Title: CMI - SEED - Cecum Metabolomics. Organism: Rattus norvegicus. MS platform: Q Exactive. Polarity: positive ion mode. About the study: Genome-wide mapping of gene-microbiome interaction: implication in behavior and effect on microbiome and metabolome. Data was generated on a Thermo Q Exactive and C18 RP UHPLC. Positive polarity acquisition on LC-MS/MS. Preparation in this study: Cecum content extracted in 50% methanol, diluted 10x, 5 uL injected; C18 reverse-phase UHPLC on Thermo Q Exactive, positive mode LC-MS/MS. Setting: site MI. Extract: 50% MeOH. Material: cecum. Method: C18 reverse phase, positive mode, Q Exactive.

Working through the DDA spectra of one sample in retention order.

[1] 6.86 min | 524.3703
{"ms2": {"185.0771": 326, "184.0734": [10000, "C5H15NO4P+"], "104.1069": [8428, "C5H14NO+"], "86.0966": [2129, "C5H12N+"]}}
Which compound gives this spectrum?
Level 3: LPC 18:0 | C26H54NO7P | [M+H]+.

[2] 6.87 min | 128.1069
{"ms2": {"128.1069": [10000, "C7H14NO+ (precursor)"], "118.9675": 466, "111.0919": 297, "88.9682": 291, "85.0069": 503, "70.0655": [4253, "C4H8N+ (loss of C3H6O)"], "69.0703": [351, "C5H9+ (loss of C2H5NO)"], "59.9307": 622, "55.9348": 1719}}
Best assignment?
Ion formula C7H14NO+; adduct and structure open.

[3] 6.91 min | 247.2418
{"ms2": {"247.2415": [10000, "C18H31+ (precursor)"], "165.1167": 651, "163.1480": [2800, "C12H19+ (loss of C6H12)"], "149.1324": [3494, "C11H17+ (loss of C7H14)"], "135.1166": [4841, "C10H15+"], "124.0865": 3254, "121.1011": [4363, "C9H13+"], "109.1013": [1481, "C8H13+"], "107.0857": [1470, "C8H11+"], "95.0856": [3225, "C7H11+"], "93.0698": [3337, "C7H9+"], "81.0700": [2847, "C6H9+"], "79.0544": [1036, "C6H7+"], "69.0702": [1005, "C5H9+"], "67.0547": [1216, "C5H7+"], "65.0682": 499, "57.0704": [638, "C4H9+"]}}
What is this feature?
Ion formula C18H31+; adduct and structure open.

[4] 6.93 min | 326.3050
{"ms2": {"326.3049": [10000, "C20H40NO2+ (precursor)"], "308.2929": 933, "284.2965": 718, "266.2843": [2849, "C18H36N+ (loss of C2H4O2)"], "222.2624": 539, "198.9567": 461, "109.1013": [729, "C8H13+"], "97.1015": [453, "C7H13+"], "95.0856": [2766, "C7H11+"], "95.0161": 952, "81.0701": [2328, "C6H9+"], "69.0705": [498, "C5H9+"], "67.0547": [533, "C5H7+"], "62.0606": [429, "C2H8NO+"], "60.0448": [5469, "C2H6NO+"], "58.9379": 393, "56.0503": [363, "C3H6N+"], "55.0546": [491, "C4H7+"]}}
Best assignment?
Ion formula C20H40NO2+; adduct and structure open.

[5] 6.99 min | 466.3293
{"ms2": {"466.3306": [2866, "C23H49NO6P+ (precursor)"], "448.3163": [2400, "C23H47NO5P+ (loss of H2O)"], "338.0316": 496, "312.3246": [5557, "C20H42NO+"], "295.3191": 1063, "294.3149": [10000, "C20H40N+"], "196.1891": 458, "155.0106": [554, "C3H8O5P+"], "84.0810": [595, "C5H10N+"]}}
Identity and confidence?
C23H49NO6P+; most likely C23H48NO6P as [M+H]+. No structure assigned. Class: Glycerophospholipids.
Possible structures for C23H48NO6P [M+H]+ (probability): CCCCCCCCC=CCCCCCCCCNCCOP(=O)(O)OCC(O)CO (in silico) 9%; not listed 91%

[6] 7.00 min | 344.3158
{"ms2": {"327.3081": 1542, "326.3047": [10000, "C20H40NO2+ (loss of H2O)"], "308.2938": [1471, "C20H38NO+ (loss of 2 H2O)"], "284.2956": [3479, "C18H38NO+ (loss of C2H4O2)"], "267.2877": 430, "266.2833": [4128, "C18H36N+ (loss of C2H6O3)"], "254.2861": 552, "211.1356": 318, "139.9164": 309, "123.1168": [595, "C9H15+"], "109.1011": [1378, "C8H13+"], "102.0546": 359, "97.1012": [617, "C7H13+"], "95.0855": [2649, "C7H11+"], "83.0858": [817, "C6H11+"], "81.0699": [2175, "C6H9+"], "70.0655": [539, "C4H8N+"], "69.0702": [748, "C5H9+"], "67.0546": [2064, "C5H7+"], "66.9121": 320, "60.0448": [7412, "C2H6NO+"], "57.0702": [641, "C4H9+"]}}
What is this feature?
Lipid Cer 20:0;O2 (C20H41NO3, [M+H]+); chains and positions are not fixed.

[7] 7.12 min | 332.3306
{"ms2": {"332.3306": [10000, "C23H42N+ (precursor)"], "240.2686": [3120, "C16H34N+ (loss of C7H8)"], "195.9714": 721, "125.8997": 392, "91.0542": [6606, "C7H7+"], "75.9661": 383, "58.0656": [1846, "C3H8N+"]}}
Best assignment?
Benzyl-dimethyl-tetradecylammonium, CCCCCCCCCCCCCC[N+](C)(C)Cc1ccccc1 or a close isomer (C23H42N, [M]+). Class: Benzene and substituted derivatives.
Possible structures for C23H42N [M]+ (probability): Benzyl-dimethyl-tetradecylammonium, CCCCCCCCCCCCCC[N+](C)(C)Cc1ccccc1 95%; not listed 5%

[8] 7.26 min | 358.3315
{"ms2": {"340.3212": [10000, "C21H42NO2+ (loss of H2O)"], "298.3077": 848, "280.2997": [1480, "C19H38N+ (loss of C2H6O3)"], "246.1721": 793, "109.1011": [634, "C8H13+"], "95.0856": [1142, "C7H11+"], "81.0699": [916, "C6H9+"], "66.0774": 538, "60.0448": [5106, "C2H6NO+"], "57.0701": [584, "C4H9+"], "56.0250": 603}}
Which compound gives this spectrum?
Lipid Cer 21:0;O2 (C21H43NO3, [M+H]+); chains and positions are not fixed.

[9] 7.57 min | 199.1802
{"ms2": {"199.1804": [4299, "C11H23N2O+ (precursor)"], "188.8298": 596, "135.9697": 955, "117.9591": 4395, "116.9611": 689, "100.0754": [2815, "C5H10NO+ (loss of C6H13N)"], "91.0542": [764, "C7H7+"], "80.9480": 598, "74.0966": [10000, "C4H12N+"]}}
Identity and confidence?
C11H23N2O+; most likely C11H22N2O as [M+H]+. No structure assigned. Class: Organic carbonic acids and derivatives.
Possible structures for C11H22N2O [M+H]+ (probability): 3-cyclohexyl-1,1-diethylurea, CCN(CC)C(=O)NC1CCCCC1 27%; not listed 73%

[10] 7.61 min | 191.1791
{"ms2": {"191.1789": [10000, "C14H23+ (precursor)"], "174.1277": 568, "149.1331": [656, "C11H17+ (loss of C3H6)"], "149.1154": 427, "148.1118": 5361, "136.1201": 433, "135.1167": [4690, "C10H15+ (loss of C4H8)"], "133.0641": 777, "122.1046": 461, "121.1009": [5435, "C9H13+ (loss of C5H10)"], "109.1011": [2595, "C8H13+ (loss of C6H10)"], "107.0854": [2917, "C8H11+ (loss of C6H12)"], "97.1010": [721, "C7H13+ (loss of C7H10)"], "95.0855": [6084, "C7H11+ (loss of C7H12)"], "93.0700": [1552, "C7H9+ (loss of C7H14)"], "83.0855": [374, "C6H11+"], "81.0700": [508, "C6H9+"], "69.0702": [2091, "C5H9+"]}}
What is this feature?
Ion formula C14H23+; adduct and structure open.

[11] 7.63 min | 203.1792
{"ms2": {"203.1793": [10000, "C15H23+ (precursor)"], "175.1485": [409, "C13H19+ (loss of C2H4)"], "161.1326": [1998, "C12H17+ (loss of C3H6)"], "147.1166": [3477, "C11H15+ (loss of C4H8)"], "134.1042": 234, "134.0655": 198, "133.1011": [4277, "C10H13+ (loss of C5H10)"], "130.9776": 252, "129.9791": 1114, "121.1012": [939, "C9H13+ (loss of C6H10)"], "119.0856": [2156, "C9H11+ (loss of C6H12)"], "112.9668": 1447, "111.9682": 3079, "109.1009": [1400, "C8H13+ (loss of C7H10)"], "107.0852": [942, "C8H11+ (loss of C7H12)"], "105.0699": [1614, "C8H9+ (loss of C7H14)"], "95.0854": [1970, "C7H11+"], "81.0701": [396, "C6H9+"], "71.9408": 189, "69.0702": [375, "C5H9+"], "55.0548": [241, "C4H7+"]}}
Best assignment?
Ion formula C15H23+; adduct and structure open.

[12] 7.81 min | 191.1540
{"ms2": {"191.1538": [10000, "C12H19N2+ (precursor)"], "174.1269": [641, "C12H16N+ (loss of NH3)"], "150.0259": 616, "148.1120": [9673, "C10H14N+ (loss of C2H5N)"], "135.1167": [617, "C10H15+ (loss of C2H4N2)"], "121.1011": [1141, "C9H13+ (loss of C3H6N2)"], "107.0852": [604, "C8H11+ (loss of C4H8N2)"], "95.0854": [795, "C7H11+ (loss of C5H8N2)"], "52.9049": 428}}
What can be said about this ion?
C12H19N2+; most likely C12H18N2 as [M+H]+. No structure assigned.
Possible structures for C12H18N2 [M+H]+ (probability): 1-(2,3-dimethylphenyl)piperazine, Cc1cccc(N2CCNCC2)c1C 7%; 1-(3,4-dimethylphenyl)piperazine, Cc1ccc(N2CCNCC2)cc1C 4%; 1-(3,5-dimethylphenyl)piperazine, Cc1cc(C)cc(N2CCNCC2)c1 4%; not listed 85%

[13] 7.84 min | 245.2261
{"ms2": {"245.2256": [10000, "C18H29+ (precursor)"], "227.8863": 750, "217.8018": 760, "175.1481": [1577, "C13H19+ (loss of C5H10)"], "161.1325": [3738, "C12H17+ (loss of C6H12)"], "147.1169": [1704, "C11H15+ (loss of C7H14)"], "133.1011": [1431, "C10H13+"], "121.1015": [1218, "C9H13+"], "119.0852": [1136, "C9H11+"], "95.0853": [974, "C7H11+"], "93.0695": [707, "C7H9+"], "91.0838": 677, "81.0701": [1006, "C6H9+"], "57.0704": [773, "C4H9+"]}}
Best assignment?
Ion formula C18H29+; adduct and structure open.

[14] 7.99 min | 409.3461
{"ms2": {"409.3458": [10000, "C29H45O+ (precursor)"], "215.1791": [3958, "C16H23+"], "211.0727": 681, "203.1792": [3062, "C15H23+"], "201.1634": [5220, "C15H21+"], "189.1644": [2373, "C14H21+"], "187.1478": [2585, "C14H19+"], "177.1638": [2603, "C13H21+"], "175.1484": [1929, "C13H19+"], "175.1114": [624, "C12H15O+"], "173.1318": [1792, "C13H17+"], "163.1482": [2041, "C12H19+"], "161.1325": [1236, "C12H17+"], "159.1170": [1996, "C12H15+"], "149.1323": [2228, "C11H17+"], "147.1169": [2051, "C11H15+"], "145.1011": [963, "C11H13+"], "135.1164": [1259, "C10H15+"], "133.1012": [2542, "C10H13+"], "123.1168": [1178, "C9H15+"], "121.1010": [2227, "C9H13+"], "119.0854": [2496, "C9H11+"], "109.1012": [1166, "C8H13+"], "107.0856": [2310, "C8H11+"], "105.0698": [746, "C8H9+"], "95.0855": [3601, "C7H11+"], "93.0699": [1945, "C7H9+"], "81.0699": [2262, "C6H9+"]}}
What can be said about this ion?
Ion formula C29H45O+; adduct and structure open.

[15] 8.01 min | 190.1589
{"ms2": {"190.1586": [10000, "C13H20N+ (precursor)"], "174.1281": [533, "C12H16N+ (loss of CH4)"], "149.0233": 1996, "148.1114": [3384, "C10H14N+ (loss of C3H6)"], "147.1164": [363, "C11H15+ (loss of C2H5N)"], "143.1416": 379, "133.1013": [512, "C10H13+ (loss of C3H7N)"], "119.0858": [450, "C9H11+ (loss of C4H9N)"], "105.0697": [506, "C8H9+ (loss of C5H11N)"], "78.9222": 341}}
Best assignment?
Ion formula C13H20N+; adduct and structure open.
Possible structures for C13H19N [M+H]+ (probability): 3,3-dimethyl-6-propan-2-yl-1,2-dihydroindole, CC(C)c1ccc2c(c1)NCC2(C)C 4%; 2-methyl-8-propan-2-yl-1,2,3,4-tetrahydroquinoline, CC1CCc2cccc(C(C)C)c2N1 4%; 3,3-dimethyl-7-propan-2-yl-1,2-dihydroindole, CC(C)c1cccc2c1NCC2(C)C 4%; not listed 88%

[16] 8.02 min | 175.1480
{"ms2": {"175.1475": [10000, "C13H19+ (precursor)"], "151.9384": 3110, "147.1161": [715, "C11H15+ (loss of C2H4)"], "135.0432": 391, "133.9278": 386, "133.1007": [4053, "C10H13+ (loss of C3H6)"], "119.0856": [6465, "C9H11+ (loss of C4H8)"], "118.0661": 346, "105.0696": [512, "C8H9+ (loss of C5H10)"], "81.0700": [521, "C6H9+ (loss of C7H10)"], "69.0700": [787, "C5H9+"], "54.0338": 258}}
Annotation?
Ion formula C13H19+; adduct and structure open.

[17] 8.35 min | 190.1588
{"ms2": {"190.1587": [10000, "C13H20N+ (precursor)"], "161.9591": 255, "149.0233": 1439, "148.1117": [3284, "C10H14N+ (loss of C3H6)"], "120.0682": 212, "102.9869": 213, "80.9480": 239}}
Best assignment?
Ion formula C13H20N+; adduct and structure open.
Possible structures for C13H19N [M+H]+ (probability): 3,3-dimethyl-6-propan-2-yl-1,2-dihydroindole, CC(C)c1ccc2c(c1)NCC2(C)C 4%; 2-methyl-8-propan-2-yl-1,2,3,4-tetrahydroquinoline, CC1CCc2cccc(C(C)C)c2N1 4%; 3,3-dimethyl-7-propan-2-yl-1,2-dihydroindole, CC(C)c1cccc2c1NCC2(C)C 4%; not listed 88%

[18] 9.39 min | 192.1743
{"ms2": {"192.1745": [10000, "C13H22N+ (precursor)"], "158.1437": 170, "149.1190": [223, "C10H15N+•"], "148.1118": [1876, "C10H14N+ (loss of C3H8)"], "63.0608": 131, "59.9102": 127}}
What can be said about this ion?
Ion formula C13H22N+; adduct and structure open.

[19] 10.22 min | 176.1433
{"ms2": {"176.1432": [10000, "C12H18N+ (precursor)"], "151.1078": 283, "134.0963": [1392, "C9H12N+ (loss of C3H6)"], "87.8929": 297}}
Identity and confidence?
Ion formula C12H18N+; adduct and structure open.

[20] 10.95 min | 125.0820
{"ms2": {"125.0820": [10000, "C5H9N4+ (precursor)"], "84.9458": 274, "84.0558": [826, "C3H6N3+ (loss of C2H3N)"], "84.0444": 294, "83.0604": [853, "C4H7N2+ (loss of CH2N2)"]}}
Identity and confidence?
Ion formula C5H9N4+; adduct and structure open.

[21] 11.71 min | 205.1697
{"ms2": {"205.1694": [10000, "C13H21N2+ (precursor)"], "188.1433": [557, "C13H18N+ (loss of NH3)"], "163.1305": 486, "162.1277": [7402, "C11H16N+ (loss of C2H5N)"], "143.1090": 439, "58.0655": [623, "C3H8N+"]}}
Best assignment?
C13H21N2+; most likely C13H20N2 as [M+H]+. No structure assigned.

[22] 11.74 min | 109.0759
{"ms2": {"109.0760": [10000, "C6H9N2+ (precursor)"], "87.0040": 77, "83.0604": [79, "C4H7N2+ (loss of C2H2)"], "82.0651": [111, "C5H8N+ (loss of HCN)"], "69.0449": [243, "C3H5N2+ (loss of C3H4)"], "68.0497": [487, "C4H6N+ (loss of C2H3N)"]}}
What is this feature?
Ion formula C6H9N2+; adduct and structure open.
